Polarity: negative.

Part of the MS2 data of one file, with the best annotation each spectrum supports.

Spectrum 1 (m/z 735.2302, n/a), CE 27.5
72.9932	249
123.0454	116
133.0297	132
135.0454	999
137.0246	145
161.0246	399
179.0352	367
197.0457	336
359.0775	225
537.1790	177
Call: C38H39O15-; most likely C38H40O15 as [M-H]-. No structure assigned.
Fragment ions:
  72.9932 = C2HO3-
  123.0454 = C7H7O2-
  133.0297 = C8H5O2-
  135.0454 = C8H7O2-
  137.0246 = C7H5O3-
  161.0246 = C9H5O3-
  179.0352 = C9H7O4-
  197.0457 = C9H9O5-
  359.0775 = C18H15O8-
  537.1790 = C29H29O10- (loss of C9H10O5)

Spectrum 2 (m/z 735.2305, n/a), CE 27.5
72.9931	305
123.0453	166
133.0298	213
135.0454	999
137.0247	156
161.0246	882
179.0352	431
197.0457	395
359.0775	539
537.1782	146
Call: C38H39O15-; most likely C38H40O15 as [M-H]-. No structure assigned.
Fragment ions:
  72.9931 = C2HO3-
  123.0453 = C7H7O2-
  133.0298 = C8H5O2-
  135.0454 = C8H7O2-
  137.0247 = C7H5O3-
  161.0246 = C9H5O3-
  179.0352 = C9H7O4-
  197.0457 = C9H9O5-
  359.0775 = C18H15O8-
  537.1782 = C29H29O10- (loss of C9H10O5)

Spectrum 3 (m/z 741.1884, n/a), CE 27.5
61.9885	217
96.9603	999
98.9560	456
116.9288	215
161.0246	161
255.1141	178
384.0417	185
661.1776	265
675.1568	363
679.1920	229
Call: Formula only (level 4): ion C36H28F3N8O5S-; adduct uncertain.
Fragment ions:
  96.9603 = HO4S-
  98.9560 = FO3S-

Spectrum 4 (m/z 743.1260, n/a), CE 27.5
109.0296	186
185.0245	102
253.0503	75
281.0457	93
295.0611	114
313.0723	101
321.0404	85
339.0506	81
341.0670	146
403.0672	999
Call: C37H27O17-; most likely C37H28O17 as [M-H]-. No structure assigned.
Fragment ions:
  109.0296 = C6H5O2-
  253.0503 = C15H9O4-
  281.0457 = C16H9O5-
  295.0611 = C17H11O5-
  313.0723 = C17H13O6-
  339.0506 = C18H11O7-
  341.0670 = C18H13O7-
  403.0672 = C19H15O10-

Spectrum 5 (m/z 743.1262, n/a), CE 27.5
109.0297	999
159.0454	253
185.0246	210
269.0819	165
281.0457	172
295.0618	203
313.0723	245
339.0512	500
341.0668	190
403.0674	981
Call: Composition C37H27O17-; not identified further.
Fragment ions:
  109.0297 = C6H5O2-
  159.0454 = C10H7O2-
  269.0819 = C16H13O4-
  281.0457 = C16H9O5-
  295.0618 = C17H11O5-
  313.0723 = C17H13O6-
  339.0512 = C18H11O7-
  341.0668 = C18H13O7-
  403.0674 = C19H15O10-

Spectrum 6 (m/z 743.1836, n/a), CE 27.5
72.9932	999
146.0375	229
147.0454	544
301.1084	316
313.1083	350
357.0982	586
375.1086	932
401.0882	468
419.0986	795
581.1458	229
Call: Tentative composition C35H35O18-.
Fragment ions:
  72.9932 = C2HO3-
  146.0375 = C9H6O2-•
  147.0454 = C9H7O2-
  301.1084 = C17H17O5-
  313.1083 = C18H17O5-
  357.0982 = C19H17O7-
  375.1086 = C19H19O8-
  401.0882 = C20H17O9-
  419.0986 = C20H19O10-
  581.1458 = C33H25O10- (loss of C2H10O8)

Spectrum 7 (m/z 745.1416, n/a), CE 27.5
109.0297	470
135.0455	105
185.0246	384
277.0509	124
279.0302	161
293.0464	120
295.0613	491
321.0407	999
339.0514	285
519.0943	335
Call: C37H29O17-; most likely C37H30O17 as [M-H]-. No structure assigned. Likely class: 2-arylbenzofuran flavonoids.
Fragment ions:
  109.0297 = C6H5O2-
  135.0455 = C8H7O2-
  277.0509 = C17H9O4-
  293.0464 = C17H9O5-
  295.0613 = C17H11O5-
  339.0514 = C18H11O7-
  519.0943 = C27H19O11-

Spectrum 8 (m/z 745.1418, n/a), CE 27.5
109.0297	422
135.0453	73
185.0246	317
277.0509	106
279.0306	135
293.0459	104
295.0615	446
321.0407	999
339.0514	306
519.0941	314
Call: C37H29O17-; most likely C37H30O17 as [M-H]-. No structure assigned. Likely class: 2-arylbenzofuran flavonoids.
Fragment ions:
  109.0297 = C6H5O2-
  135.0453 = C8H7O2-
  277.0509 = C17H9O4-
  293.0459 = C17H9O5-
  295.0615 = C17H11O5-
  339.0514 = C18H11O7-
  519.0941 = C27H19O11-

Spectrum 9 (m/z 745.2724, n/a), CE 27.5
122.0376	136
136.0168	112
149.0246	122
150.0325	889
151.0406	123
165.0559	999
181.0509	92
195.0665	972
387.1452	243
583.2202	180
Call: C37H45O16-; most likely C37H46O16 as [M-H]-. No structure assigned. Likely class: Lignan glycosides.
Fragment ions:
  122.0376 = C7H6O2-•
  136.0168 = C7H4O3-•
  149.0246 = C8H5O3-
  150.0325 = C8H6O3-•
  151.0406 = C8H7O3-
  165.0559 = C9H9O3-
  181.0509 = C9H9O4-
  195.0665 = C10H11O4-
  387.1452 = C21H23O7-
  583.2202 = C31H35O11- (loss of C6H10O5)

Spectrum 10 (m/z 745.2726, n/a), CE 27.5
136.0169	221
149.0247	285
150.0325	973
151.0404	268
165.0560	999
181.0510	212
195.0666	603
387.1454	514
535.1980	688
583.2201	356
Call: C37H45O16-; most likely C37H46O16 as [M-H]-. No structure assigned. Likely class: Lignan glycosides.
Fragment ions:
  136.0169 = C7H4O3-•
  149.0247 = C8H5O3-
  150.0325 = C8H6O3-•
  151.0404 = C8H7O3-
  165.0560 = C9H9O3-
  181.0510 = C9H9O4-
  195.0666 = C10H11O4-
  387.1454 = C21H23O7-
  535.1980 = C30H31O9-
  583.2201 = C31H35O11- (loss of C6H10O5)

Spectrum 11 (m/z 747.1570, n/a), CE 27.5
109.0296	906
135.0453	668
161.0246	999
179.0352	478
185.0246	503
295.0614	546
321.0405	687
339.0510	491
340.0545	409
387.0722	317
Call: Composition C37H31O17-; not identified further.
Fragment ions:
  109.0296 = C6H5O2-
  135.0453 = C8H7O2-
  161.0246 = C9H5O3-
  179.0352 = C9H7O4-
  295.0614 = C17H11O5-
  339.0510 = C18H11O7-
  387.0722 = C19H15O9-

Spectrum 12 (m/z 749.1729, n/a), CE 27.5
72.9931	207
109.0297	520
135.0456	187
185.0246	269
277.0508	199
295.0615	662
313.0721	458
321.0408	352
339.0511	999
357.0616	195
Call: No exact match. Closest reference: 9'''-Methyl salvianolate B, COC(=O)C(Cc1ccc(O)c(O)c1)OC(=O)C=Cc1ccc(O)c2c1C(C(=O)OC(Cc1ccc(O)c(O)c1)C(=O)O)C(c1ccc(O)c(O)c1)O2 ([M-H]- 731.1618), shifted by +18.0106 (+H2O). (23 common, 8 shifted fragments) That gives C37H33O17-. Treat the relationship as a lead only.
Fragment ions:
  72.9931 = C2HO3-
  109.0297 = C6H5O2-
  135.0456 = C8H7O2-
  277.0508 = C17H9O4-
  295.0615 = C17H11O5-
  313.0721 = C17H13O6-
  339.0511 = C18H11O7-
  357.0616 = C18H13O8-

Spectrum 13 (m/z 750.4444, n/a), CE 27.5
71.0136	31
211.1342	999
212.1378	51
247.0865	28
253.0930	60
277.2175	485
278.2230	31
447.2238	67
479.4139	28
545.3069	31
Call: No annotation.

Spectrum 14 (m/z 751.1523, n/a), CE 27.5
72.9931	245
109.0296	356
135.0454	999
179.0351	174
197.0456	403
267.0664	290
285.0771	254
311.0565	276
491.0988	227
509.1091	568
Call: Composition C36H31O18-; not identified further.
Fragment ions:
  72.9931 = C2HO3-
  109.0296 = C6H5O2-
  135.0454 = C8H7O2-
  179.0351 = C9H7O4-
  197.0456 = C9H9O5-
  267.0664 = C16H11O4-
  285.0771 = C16H13O5-
  311.0565 = C17H11O6-
  491.0988 = C26H19O10-
  509.1091 = C26H21O11-

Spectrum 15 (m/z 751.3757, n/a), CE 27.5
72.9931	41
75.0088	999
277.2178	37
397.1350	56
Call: Precursor ion composition C35H59O17-; no structure assigned.
Fragment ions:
  72.9931 = C2HO3-
  75.0088 = C2H3O3-
  397.1350 = C15H25O12-

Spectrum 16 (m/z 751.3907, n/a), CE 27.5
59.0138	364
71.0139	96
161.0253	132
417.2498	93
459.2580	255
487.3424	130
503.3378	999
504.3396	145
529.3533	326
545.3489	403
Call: C39H59O14-; most likely C39H60O14 as [M-H]-. No structure assigned.
Fragment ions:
  59.0138 = C2H3O2-
  71.0139 = C3H3O2-
  161.0253 = C9H5O3-
  417.2498 = C21H37O8-
  487.3424 = C30H47O5-
  503.3378 = C30H47O6-
  529.3533 = C32H49O6-
  545.3489 = C32H49O7-

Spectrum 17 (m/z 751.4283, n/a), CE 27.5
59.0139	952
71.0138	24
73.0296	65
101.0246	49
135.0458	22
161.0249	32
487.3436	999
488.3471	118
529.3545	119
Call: Composition C40H63O13-; not identified further. Likely class: Prenol lipids.
Fragment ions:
  59.0139 = C2H3O2-
  73.0296 = C3H5O2-
  101.0246 = C4H5O3-
  487.3436 = C30H47O5-
  529.3545 = C32H49O6-

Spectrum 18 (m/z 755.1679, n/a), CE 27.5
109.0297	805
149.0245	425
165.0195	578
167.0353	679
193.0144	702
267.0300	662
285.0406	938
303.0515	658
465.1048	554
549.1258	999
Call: C32H35O21-; most likely C32H36O21 as [M-H]-. No structure assigned.
Fragment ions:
  109.0297 = C6H5O2-
  149.0245 = C8H5O3-
  165.0195 = C8H5O4-
  167.0353 = C8H7O4-
  193.0144 = C9H5O5-
  285.0406 = C15H9O6-
  303.0515 = C15H11O7-
  465.1048 = C21H21O12-
  549.1258 = C25H25O14-

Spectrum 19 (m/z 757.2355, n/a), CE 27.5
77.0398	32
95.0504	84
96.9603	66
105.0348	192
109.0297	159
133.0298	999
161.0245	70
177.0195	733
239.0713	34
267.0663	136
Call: Formula only (level 4): C37H42O17, [M-H]-.
Fragment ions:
  95.0504 = C6H7O-
  105.0348 = C7H5O-
  109.0297 = C6H5O2-
  133.0298 = C8H5O2-
  161.0245 = C9H5O3-
  177.0195 = C9H5O4-
  267.0663 = C16H11O4-

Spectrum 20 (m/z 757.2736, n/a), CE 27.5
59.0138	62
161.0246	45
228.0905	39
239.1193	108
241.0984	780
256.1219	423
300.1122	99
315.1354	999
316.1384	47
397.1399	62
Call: Not annotated.

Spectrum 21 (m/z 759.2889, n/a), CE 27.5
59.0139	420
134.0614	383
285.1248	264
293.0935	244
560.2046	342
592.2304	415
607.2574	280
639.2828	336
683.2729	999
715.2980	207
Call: C39H43N4O12-; most likely C39H44N4O12 as [M-H]-. No structure assigned. Likely class: Tetrapyrroles and derivatives.
Fragment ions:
  59.0139 = C2H3O2-
  134.0614 = C8H8NO-
  285.1248 = C16H17N2O3-
  293.0935 = C17H13N2O3-
  560.2046 = C30H30N3O8- (loss of C9H13NO4)
  592.2304 = C31H34N3O9- (loss of C8H9NO3)
  683.2729 = C37H39N4O9- (loss of C2H4O3)
  715.2980 = C38H43N4O10- (loss of CO2)

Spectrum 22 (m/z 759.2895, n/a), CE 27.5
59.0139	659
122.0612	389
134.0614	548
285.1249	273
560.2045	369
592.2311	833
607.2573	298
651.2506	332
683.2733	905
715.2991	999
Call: C39H43N4O12-; most likely C39H44N4O12 as [M-H]-. No structure assigned. Likely class: Tetrapyrroles and derivatives.
Fragment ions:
  59.0139 = C2H3O2-
  122.0612 = C7H8NO-
  134.0614 = C8H8NO-
  285.1249 = C16H17N2O3-
  560.2045 = C30H30N3O8- (loss of C9H13NO4)
  592.2311 = C31H34N3O9- (loss of C8H9NO3)
  683.2733 = C37H39N4O9- (loss of C2H4O3)
  715.2991 = C38H43N4O10- (loss of CO2)

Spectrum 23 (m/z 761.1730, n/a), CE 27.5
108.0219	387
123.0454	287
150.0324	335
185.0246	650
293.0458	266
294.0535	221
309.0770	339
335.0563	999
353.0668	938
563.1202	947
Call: C38H33O17-; most likely C38H34O17 as [M-H]-. No structure assigned. Likely class: 2-arylbenzofuran flavonoids.
Fragment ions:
  108.0219 = C6H4O2-•
  123.0454 = C7H7O2-
  150.0324 = C8H6O3-•
  293.0458 = C17H9O5-
  294.0535 = C17H10O5-•
  309.0770 = C18H13O5-
  335.0563 = C19H11O6-
  353.0668 = C19H13O7-
  563.1202 = C29H23O12- (loss of C9H10O5)

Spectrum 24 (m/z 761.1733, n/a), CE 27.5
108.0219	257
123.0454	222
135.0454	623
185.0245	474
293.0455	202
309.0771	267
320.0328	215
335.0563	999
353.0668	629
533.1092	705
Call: C38H33O17-; most likely C38H34O17 as [M-H]-. No structure assigned. Likely class: 2-arylbenzofuran flavonoids.
Fragment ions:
  108.0219 = C6H4O2-•
  123.0454 = C7H7O2-
  135.0454 = C8H7O2-
  293.0455 = C17H9O5-
  309.0771 = C18H13O5-
  335.0563 = C19H11O6-
  353.0668 = C19H13O7-
  533.1092 = C28H21O11-

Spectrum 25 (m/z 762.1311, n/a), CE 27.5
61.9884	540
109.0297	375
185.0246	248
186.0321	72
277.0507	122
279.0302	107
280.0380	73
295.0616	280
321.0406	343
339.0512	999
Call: Not annotated.

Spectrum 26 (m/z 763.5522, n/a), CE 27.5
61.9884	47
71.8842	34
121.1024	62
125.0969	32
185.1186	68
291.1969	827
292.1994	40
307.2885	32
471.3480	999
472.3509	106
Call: Unknown.

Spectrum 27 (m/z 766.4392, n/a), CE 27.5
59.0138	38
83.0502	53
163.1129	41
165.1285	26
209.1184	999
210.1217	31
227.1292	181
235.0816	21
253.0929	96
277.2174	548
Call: No annotation.

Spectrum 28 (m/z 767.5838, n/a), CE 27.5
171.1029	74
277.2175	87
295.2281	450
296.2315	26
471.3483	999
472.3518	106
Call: No confident match or formula.

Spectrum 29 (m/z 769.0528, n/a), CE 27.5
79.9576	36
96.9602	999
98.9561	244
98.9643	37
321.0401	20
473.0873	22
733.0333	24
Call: Not annotated.

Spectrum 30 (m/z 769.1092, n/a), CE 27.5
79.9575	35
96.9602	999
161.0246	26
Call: No confident match or formula.
